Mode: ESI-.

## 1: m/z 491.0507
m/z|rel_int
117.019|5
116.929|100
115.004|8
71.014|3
No annotation. Energy setting: 27.5.

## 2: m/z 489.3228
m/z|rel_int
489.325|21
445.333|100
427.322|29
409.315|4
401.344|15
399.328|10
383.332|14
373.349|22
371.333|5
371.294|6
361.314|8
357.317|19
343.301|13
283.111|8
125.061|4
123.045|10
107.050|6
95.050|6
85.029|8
C29H45O6-; most likely C29H46O6 as [M-H]-. No structure assigned. (p = 0.98). Energy setting: 27.5.
Assigned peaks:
85.029 = C4H5O2-
95.050 = C6H7O-
107.050 = C7H7O-
123.045 = C7H7O2-
125.061 = C7H9O2-
343.301 = C24H39O-
357.317 = C25H41O-
371.333 = C26H43O-
373.349 = C26H45O-
383.332 = C27H43O-
399.328 = C27H43O2- (C2H2O4 lost)
401.344 = C27H45O2- (C2O4 lost)
427.322 = C28H43O3- (CH2O3 lost)
445.333 = C28H45O4- (CO2 lost)
489.325 = precursor

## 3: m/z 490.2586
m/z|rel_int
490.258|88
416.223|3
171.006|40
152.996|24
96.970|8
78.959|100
C23H41NO8P-; most likely C23H42NO8P as [M-H]-. No structure assigned. Likely class: Glycerophospholipids. (p = 0.98). Energy setting: 27.5.
Assigned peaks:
78.959 = O3P-
96.970 = H2O4P-
152.996 = C3H6O5P-
171.006 = C3H8O6P-
490.258 = precursor

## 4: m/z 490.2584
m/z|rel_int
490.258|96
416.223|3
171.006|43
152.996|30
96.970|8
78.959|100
C23H41NO8P-; most likely C23H42NO8P as [M-H]-. No structure assigned. Likely class: Glycerophospholipids. (p = 0.98). Energy setting: 27.5.
Assigned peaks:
78.959 = O3P-
96.970 = H2O4P-
152.996 = C3H6O5P-
171.006 = C3H8O6P-
490.258 = precursor

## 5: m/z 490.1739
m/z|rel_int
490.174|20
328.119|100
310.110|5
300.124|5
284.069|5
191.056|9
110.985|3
Unassigned. Energy setting: 27.5.

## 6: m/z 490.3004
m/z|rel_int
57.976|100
No confident match or formula. Energy setting: 27.5.

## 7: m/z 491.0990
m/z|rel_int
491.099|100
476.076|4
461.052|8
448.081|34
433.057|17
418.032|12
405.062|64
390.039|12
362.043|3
C26H19O10-; most likely C26H20O10 as [M-H]-. No structure assigned. (p = 0.92). Energy setting: 27.5.
Assigned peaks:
405.062 = C22H13O8- (C4H6O2 lost)
433.057 = C23H13O9- (C3H6O lost)
448.081 = C24H16O9-•
461.052 = C24H13O10- (C2H6 lost)
491.099 = precursor

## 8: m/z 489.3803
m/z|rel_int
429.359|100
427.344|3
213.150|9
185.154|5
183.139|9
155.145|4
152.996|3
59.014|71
Ion formula C27H53O7-; adduct and structure open. (p = 0.91). Energy setting: 27.5.
Assigned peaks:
59.014 = C2H3O2-
183.139 = C11H19O2-
185.154 = C11H21O2-
213.150 = C12H21O3-
429.359 = C25H49O5- (C2H4O2 lost)

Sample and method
Source given for the study: Coptis chinensis
Instrument: Q Exactive
Project: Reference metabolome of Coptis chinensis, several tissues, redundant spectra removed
